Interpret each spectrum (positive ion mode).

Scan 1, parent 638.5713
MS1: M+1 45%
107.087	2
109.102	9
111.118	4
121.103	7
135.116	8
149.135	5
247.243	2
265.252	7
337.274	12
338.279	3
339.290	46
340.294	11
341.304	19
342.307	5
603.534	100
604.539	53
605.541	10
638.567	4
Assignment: Level 3: DG 36:2 | C39H72O5 | [M+NH4]+. RT 5.8 min. Energy setting: 20.
Assigned peaks: 638.567 precursor; 603.534 C39H71O4+ loss of H2O + NH3; 341.304 C21H41O3+; 339.290 C21H39O3+; 337.274 C21H37O3+; 265.252 C18H33O+; 135.116 C10H15+; 111.118 C8H15+; 109.102 C8H13+

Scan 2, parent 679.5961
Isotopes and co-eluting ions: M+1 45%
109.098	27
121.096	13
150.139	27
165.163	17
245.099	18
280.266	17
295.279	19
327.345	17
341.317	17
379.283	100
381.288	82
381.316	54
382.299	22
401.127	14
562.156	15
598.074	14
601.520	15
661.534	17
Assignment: Ion formula C41H79N2O5+; adduct and structure open. This ion alone may not settle the call. RT 5.8 min. Energy setting: 20.
Assigned peaks: 601.520 C39H69O4+ loss of C2H10N2O; 379.283 C23H39O4+; 341.317 C20H41N2O2+; 280.266 C18H34NO+; 165.163 C12H21+; 121.096 C4H13N2O2+

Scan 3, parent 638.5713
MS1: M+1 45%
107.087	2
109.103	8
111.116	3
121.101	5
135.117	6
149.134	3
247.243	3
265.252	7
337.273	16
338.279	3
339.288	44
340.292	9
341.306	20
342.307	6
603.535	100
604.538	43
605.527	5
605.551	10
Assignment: diacylglycerol; DG 36:2; C39H72O5; [M+NH4]+. RT 5.8 min. Energy setting: 20.
Assigned peaks: 603.535 C39H71O4+ loss of H2O + NH3; 341.306 C21H41O3+; 339.288 C21H39O3+; 337.273 C21H37O3+; 265.252 C18H33O+; 135.117 C10H15+; 121.101 C9H13+

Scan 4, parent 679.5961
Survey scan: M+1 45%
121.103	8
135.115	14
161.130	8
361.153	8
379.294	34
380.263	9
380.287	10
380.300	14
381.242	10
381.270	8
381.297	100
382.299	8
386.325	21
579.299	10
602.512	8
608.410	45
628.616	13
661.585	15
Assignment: Ion formula C41H79N2O5+; adduct and structure open. This ion alone may not settle the call. RT 5.8 min. Energy setting: 20.
Assigned peaks: 661.585 C41H77N2O4+ loss of H2O; 602.512 C38H68NO4+ loss of C3H11NO; 386.325 C22H44NO4+; 381.297 C23H41O4+; 379.294 C22H39N2O3+

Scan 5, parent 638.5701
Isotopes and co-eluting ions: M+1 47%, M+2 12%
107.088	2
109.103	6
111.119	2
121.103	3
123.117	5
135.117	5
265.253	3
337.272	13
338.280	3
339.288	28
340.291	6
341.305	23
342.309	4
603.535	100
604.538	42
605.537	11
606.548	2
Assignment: Level 3: DG 36:2 | C39H72O5 | [M+NH4]+. RT 5.8 min. Energy setting: 20.
Assigned peaks: 603.535 C39H71O4+ loss of H2O + NH3; 341.305 C21H41O3+; 339.288 C21H39O3+; 337.272 C21H37O3+; 135.117 C10H15+; 123.117 C9H15+

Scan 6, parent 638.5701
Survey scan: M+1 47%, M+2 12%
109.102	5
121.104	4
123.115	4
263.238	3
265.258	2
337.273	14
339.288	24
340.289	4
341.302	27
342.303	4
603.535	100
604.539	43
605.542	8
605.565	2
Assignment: Lipid: DG 36:2 (C39H72O5, [M+NH4]+). RT 5.8 min. Energy setting: 20.
Assigned peaks: 603.535 C39H71O4+ loss of H2O + NH3; 341.302 C21H41O3+; 339.288 C21H39O3+; 337.273 C21H37O3+; 109.102 C8H13+

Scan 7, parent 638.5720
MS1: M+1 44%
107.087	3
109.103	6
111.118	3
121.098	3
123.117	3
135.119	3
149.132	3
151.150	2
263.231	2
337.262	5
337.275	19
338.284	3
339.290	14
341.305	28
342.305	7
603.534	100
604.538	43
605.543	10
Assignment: [M+NH4]+ of DG 36:2, C39H72O5 (rule-based lipid annotation). RT 5.8 min. Energy setting: 20.
Assigned peaks: 603.534 C39H71O4+ loss of H2O + NH3; 341.305 C21H41O3+; 339.290 C21H39O3+; 337.275 C21H37O3+

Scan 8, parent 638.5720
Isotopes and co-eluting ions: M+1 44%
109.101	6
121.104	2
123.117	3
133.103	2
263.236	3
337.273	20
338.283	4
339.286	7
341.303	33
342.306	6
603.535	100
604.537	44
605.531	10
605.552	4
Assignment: Fragments are those of a diacylglycerol. Mass fits DG 36:2, C39H72O5, as [M+NH4]+. RT 5.8 min. Energy setting: 20.
Assigned peaks: 603.535 C39H71O4+ loss of H2O + NH3; 341.303 C21H41O3+; 337.273 C21H37O3+; 109.101 C8H13+

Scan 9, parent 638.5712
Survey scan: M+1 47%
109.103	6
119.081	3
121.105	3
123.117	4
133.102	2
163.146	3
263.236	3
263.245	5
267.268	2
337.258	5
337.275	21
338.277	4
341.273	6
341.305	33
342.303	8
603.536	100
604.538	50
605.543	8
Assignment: diacylglycerol; DG 18:0_18:2; C39H72O5; [M+NH4]+. RT 5.8 min. Energy setting: 20.
Assigned peaks: 603.536 C39H71O4+ loss of H2O + NH3; 342.303 C20H40NO3+; 341.305 C21H41O3+; 337.275 C21H37O3+

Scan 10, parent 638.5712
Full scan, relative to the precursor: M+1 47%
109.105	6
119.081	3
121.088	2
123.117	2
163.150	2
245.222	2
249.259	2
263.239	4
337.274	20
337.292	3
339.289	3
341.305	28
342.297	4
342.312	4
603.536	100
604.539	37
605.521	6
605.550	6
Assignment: Level 3: DG 18:0_18:2 | C39H72O5 | [M+NH4]+. RT 5.8 min. Energy setting: 20.
Assigned peaks: 603.536 C39H71O4+ loss of H2O + NH3; 341.305 C21H41O3+; 337.274 C21H37O3+; 263.239 C18H31O+

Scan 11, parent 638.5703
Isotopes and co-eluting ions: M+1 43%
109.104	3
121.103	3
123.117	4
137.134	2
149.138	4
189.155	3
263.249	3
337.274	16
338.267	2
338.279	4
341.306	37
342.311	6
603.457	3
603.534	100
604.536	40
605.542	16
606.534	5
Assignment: Level 3: DG 18:0_18:2 | C39H72O5 | [M+NH4]+. RT 5.9 min. Energy setting: 20.
Assigned peaks: 603.534 C39H71O4+ loss of H2O + NH3; 341.306 C21H41O3+; 337.274 C21H37O3+; 123.117 C9H15+

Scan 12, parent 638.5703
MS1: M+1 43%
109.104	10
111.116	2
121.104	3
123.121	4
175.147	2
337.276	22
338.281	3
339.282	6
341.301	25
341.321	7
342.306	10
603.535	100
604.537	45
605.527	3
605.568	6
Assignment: Fragments are those of a diacylglycerol. Mass fits DG 18:0_18:2, C39H72O5, as [M+NH4]+. RT 5.9 min. Energy setting: 20.
Assigned peaks: 603.535 C39H71O4+ loss of H2O + NH3; 341.321 C25H41+; 337.276 C21H37O3+

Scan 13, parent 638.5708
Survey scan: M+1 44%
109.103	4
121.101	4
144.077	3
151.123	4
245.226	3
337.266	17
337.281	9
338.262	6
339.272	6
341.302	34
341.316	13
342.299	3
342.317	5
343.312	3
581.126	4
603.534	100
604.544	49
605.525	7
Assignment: Ion C39H76NO5+, likely [M+NH4]+ of C39H72O5; structure open. RT 5.9 min. Energy setting: 20.
Assigned peaks: 603.534 C39H71O4+ loss of H2O + NH3; 121.101 C9H13+

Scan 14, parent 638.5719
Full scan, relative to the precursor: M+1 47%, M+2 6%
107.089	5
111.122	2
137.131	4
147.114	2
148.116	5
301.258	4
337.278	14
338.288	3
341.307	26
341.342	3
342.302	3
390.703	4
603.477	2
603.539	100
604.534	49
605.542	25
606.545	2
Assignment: Ion formula C39H76NO5+; adduct and structure open. Class: Glycerolipids. RT 5.9 min. Energy setting: 20.
Assigned peaks: 604.534 C38H70NO4+ loss of CH6O; 603.539 C39H71O4+ loss of H2O + NH3; 341.307 C21H41O3+

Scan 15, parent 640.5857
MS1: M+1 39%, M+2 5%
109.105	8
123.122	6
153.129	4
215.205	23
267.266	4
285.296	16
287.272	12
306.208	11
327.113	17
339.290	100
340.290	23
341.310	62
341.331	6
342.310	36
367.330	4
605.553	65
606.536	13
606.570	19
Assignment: Ion formula C39H78NO5+; adduct and structure open. RT 6.0 min. Energy setting: 20.
Assigned peaks: 605.553 C39H73O4+ loss of H2O + NH3; 339.290 C21H39O3+; 287.272 C21H35+

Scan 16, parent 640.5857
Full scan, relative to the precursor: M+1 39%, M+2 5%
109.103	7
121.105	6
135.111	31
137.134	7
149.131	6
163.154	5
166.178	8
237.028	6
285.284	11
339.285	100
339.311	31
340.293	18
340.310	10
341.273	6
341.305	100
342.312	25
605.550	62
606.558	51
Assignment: Ion formula C39H78NO5+; adduct and structure open. Class: Glycerolipids. RT 6.0 min. Energy setting: 20.
Assigned peaks: 605.550 C39H73O4+ loss of H2O + NH3; 341.305 C21H41O3+

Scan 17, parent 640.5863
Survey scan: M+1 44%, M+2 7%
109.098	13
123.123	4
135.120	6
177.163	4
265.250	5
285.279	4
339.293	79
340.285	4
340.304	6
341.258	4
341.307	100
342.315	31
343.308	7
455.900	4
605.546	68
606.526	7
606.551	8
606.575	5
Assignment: Ion formula C39H78NO5+; adduct and structure open. Class: Glycerolipids. RT 6.1 min. Energy setting: 20.
Assigned peaks: 605.546 C39H73O4+ loss of H2O + NH3; 342.315 C24H40N+; 341.307 C21H41O3+; 285.279 C18H37O2+

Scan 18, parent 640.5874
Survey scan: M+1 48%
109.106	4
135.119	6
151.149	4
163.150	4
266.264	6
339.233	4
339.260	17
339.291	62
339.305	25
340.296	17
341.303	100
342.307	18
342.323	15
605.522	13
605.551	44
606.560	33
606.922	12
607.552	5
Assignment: DG 18:0_18:1, C39H74O5, [M+NH4]+; diacylglycerol by its class-specific fragments. RT 6.1 min. Energy setting: 20.
Assigned peaks: 605.551 C39H73O4+ loss of H2O + NH3; 341.303 C21H41O3+; 339.305 C25H39+; 339.291 C21H39O3+

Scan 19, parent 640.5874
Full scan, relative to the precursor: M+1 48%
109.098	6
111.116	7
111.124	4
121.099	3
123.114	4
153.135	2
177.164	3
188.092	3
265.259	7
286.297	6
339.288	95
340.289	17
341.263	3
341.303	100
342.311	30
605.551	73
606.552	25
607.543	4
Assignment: [M+NH4]+ of DG 18:0_18:1, C39H74O5 (rule-based lipid annotation). Chain lengths come from the fragments; sn-positions and double-bond positions are open. RT 6.1 min. Energy setting: 20.
Assigned peaks: 605.551 C39H73O4+ loss of H2O + NH3; 341.303 C21H41O3+; 339.288 C21H39O3+; 111.116 C8H15+

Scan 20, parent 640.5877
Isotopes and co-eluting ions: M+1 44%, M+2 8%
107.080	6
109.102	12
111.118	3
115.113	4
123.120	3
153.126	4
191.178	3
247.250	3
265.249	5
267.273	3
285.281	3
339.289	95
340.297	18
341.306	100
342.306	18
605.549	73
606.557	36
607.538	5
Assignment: diacylglycerol; DG 18:0_18:1; C39H74O5; [M+NH4]+. Double-bond positions are not determined. RT 6.1 min. Energy setting: 20.
Assigned peaks: 605.549 C39H73O4+ loss of H2O + NH3; 341.306 C21H41O3+; 339.289 C21H39O3+; 153.126 C10H17O+; 109.102 C8H13+

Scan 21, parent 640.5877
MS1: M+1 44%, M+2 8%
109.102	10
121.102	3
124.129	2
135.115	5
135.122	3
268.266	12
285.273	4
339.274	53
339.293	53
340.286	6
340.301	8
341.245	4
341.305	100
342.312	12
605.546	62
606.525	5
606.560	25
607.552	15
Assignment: Ion formula C39H78NO5+; adduct and structure open. RT 6.1 min. Energy setting: 20.
Assigned peaks: 605.546 C39H73O4+ loss of H2O + NH3; 341.305 C21H41O3+; 340.301 C24H38N+; 340.286 C20H38NO3+; 109.102 C8H13+

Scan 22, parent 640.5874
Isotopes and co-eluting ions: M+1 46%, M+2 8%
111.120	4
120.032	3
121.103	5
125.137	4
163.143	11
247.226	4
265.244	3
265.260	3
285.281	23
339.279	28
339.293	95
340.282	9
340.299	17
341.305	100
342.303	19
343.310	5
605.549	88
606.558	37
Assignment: Ion formula C39H78NO5+; adduct and structure open. Class: Glycerolipids. RT 6.1 min. Energy setting: 20.
Assigned peaks: 605.549 C39H73O4+ loss of H2O + NH3; 342.303 C20H40NO3+; 341.305 C21H41O3+; 285.281 C18H37O2+

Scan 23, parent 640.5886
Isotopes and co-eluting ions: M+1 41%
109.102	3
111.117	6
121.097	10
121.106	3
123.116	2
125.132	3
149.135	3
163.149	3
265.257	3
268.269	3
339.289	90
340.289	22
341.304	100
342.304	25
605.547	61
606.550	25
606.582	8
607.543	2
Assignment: Ion formula C39H78NO5+; adduct and structure open. Class: Glycerolipids. RT 6.1 min. Energy setting: 20.
Assigned peaks: 605.547 C39H73O4+ loss of H2O + NH3; 341.304 C21H41O3+; 339.289 C21H39O3+; 111.117 C8H15+

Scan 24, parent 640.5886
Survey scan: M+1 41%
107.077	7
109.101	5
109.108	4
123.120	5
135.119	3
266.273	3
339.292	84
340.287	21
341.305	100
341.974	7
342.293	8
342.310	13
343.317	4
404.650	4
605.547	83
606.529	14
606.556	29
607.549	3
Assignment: Ion formula C39H78NO5+; adduct and structure open. Class: Glycerolipids. RT 6.1 min. Energy setting: 20.
Assigned peaks: 605.547 C39H73O4+ loss of H2O + NH3; 341.305 C21H41O3+; 340.287 C20H38NO3+; 109.101 C8H13+

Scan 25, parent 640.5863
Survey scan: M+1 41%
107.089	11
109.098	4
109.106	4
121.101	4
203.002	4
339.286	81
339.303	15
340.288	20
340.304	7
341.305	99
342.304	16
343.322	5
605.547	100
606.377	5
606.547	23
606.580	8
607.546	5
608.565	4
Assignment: Ion formula C39H78NO5+; adduct and structure open. Class: Glycerolipids. RT 6.1 min. Energy setting: 20.
Assigned peaks: 608.565 C38H74NO4+ loss of CH4O; 606.547 C38H72NO4+ loss of CH6O; 605.547 C39H73O4+ loss of H2O + NH3; 343.322 C21H43O3+; 341.305 C21H41O3+; 339.303 C25H39+; 121.101 C9H13+

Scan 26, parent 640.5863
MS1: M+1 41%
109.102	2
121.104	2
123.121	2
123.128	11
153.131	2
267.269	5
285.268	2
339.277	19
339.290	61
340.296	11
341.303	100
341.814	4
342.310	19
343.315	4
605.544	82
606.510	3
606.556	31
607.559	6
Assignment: [M+NH4]+ of DG 18:0_18:1, C39H74O5 (rule-based lipid annotation). Double-bond positions are not determined. RT 6.1 min. Energy setting: 20.
Assigned peaks: 341.303 C21H41O3+; 339.290 C21H39O3+; 267.269 C18H35O+

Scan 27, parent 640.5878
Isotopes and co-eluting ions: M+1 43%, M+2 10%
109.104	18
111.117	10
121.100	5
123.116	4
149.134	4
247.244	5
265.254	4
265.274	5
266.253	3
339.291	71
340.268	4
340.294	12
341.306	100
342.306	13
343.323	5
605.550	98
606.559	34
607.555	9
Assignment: [M+NH4]+ of DG 18:0_18:1, C39H74O5 (rule-based lipid annotation). RT 6.1 min. Energy setting: 20.
Assigned peaks: 605.550 C39H73O4+ loss of H2O + NH3; 341.306 C21H41O3+; 339.291 C21H39O3+; 265.254 C18H33O+; 123.116 C9H15+; 121.100 C9H13+; 111.117 C8H15+

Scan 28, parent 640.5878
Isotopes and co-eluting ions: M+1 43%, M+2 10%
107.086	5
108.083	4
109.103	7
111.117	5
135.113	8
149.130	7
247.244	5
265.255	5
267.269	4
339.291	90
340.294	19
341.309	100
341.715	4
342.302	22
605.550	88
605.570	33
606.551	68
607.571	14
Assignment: Ion formula C39H78NO5+; adduct and structure open. Class: Glycerolipids. RT 6.1 min. Energy setting: 20.
Assigned peaks: 605.550 C39H73O4+ loss of H2O + NH3; 342.302 C20H40NO3+; 339.291 C21H39O3+; 267.269 C18H35O+; 265.255 C18H33O+; 247.244 C18H31+; 111.117 C8H15+; 109.103 C8H13+; 107.086 C8H11+

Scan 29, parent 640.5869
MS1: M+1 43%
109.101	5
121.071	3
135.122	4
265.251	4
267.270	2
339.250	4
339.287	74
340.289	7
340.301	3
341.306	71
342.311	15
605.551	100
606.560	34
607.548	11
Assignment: Fragments are those of a diacylglycerol. Mass fits DG 18:0_18:1, C39H74O5, as [M+NH4]+. RT 6.1 min. Energy setting: 20.
Assigned peaks: 605.551 C39H73O4+ loss of H2O + NH3; 341.306 C21H41O3+; 339.287 C21H39O3+; 109.101 C8H13+

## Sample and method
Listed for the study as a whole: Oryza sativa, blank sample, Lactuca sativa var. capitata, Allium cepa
Acquired on: Waters Xevo G2 Q-Tof
Sample: organism: Sesamum indicum; tissue: seed
Data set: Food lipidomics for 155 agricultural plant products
